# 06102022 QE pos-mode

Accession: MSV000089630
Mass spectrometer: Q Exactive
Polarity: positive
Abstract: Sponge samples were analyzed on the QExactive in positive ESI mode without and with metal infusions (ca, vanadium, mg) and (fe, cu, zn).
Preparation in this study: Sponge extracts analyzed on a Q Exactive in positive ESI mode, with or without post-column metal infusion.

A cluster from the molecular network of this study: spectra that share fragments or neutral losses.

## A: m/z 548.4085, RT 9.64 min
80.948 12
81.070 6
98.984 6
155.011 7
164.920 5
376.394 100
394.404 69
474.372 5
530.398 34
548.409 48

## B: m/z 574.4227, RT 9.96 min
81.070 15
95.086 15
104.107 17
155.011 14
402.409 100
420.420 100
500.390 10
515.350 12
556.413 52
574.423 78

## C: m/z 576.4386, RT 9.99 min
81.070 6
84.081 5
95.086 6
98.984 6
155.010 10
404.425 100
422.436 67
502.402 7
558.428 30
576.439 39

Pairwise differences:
C vs A: delta m/z 28.030, +C2H4
C vs B: delta m/z 2.016, +H2

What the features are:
C: [M+H]+ of LPE O-26:2, C31H62NO6P.
A: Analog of LPE O-18:2; mass difference +84.0939, +C6H12. So [M+H]+ of C29H58NO6P. Reads as C6H12 more (longer chain). The link is tentative.
B: Ion C31H61NO6P+; neutral C31H60NO6P, RDBE 3; structure open.
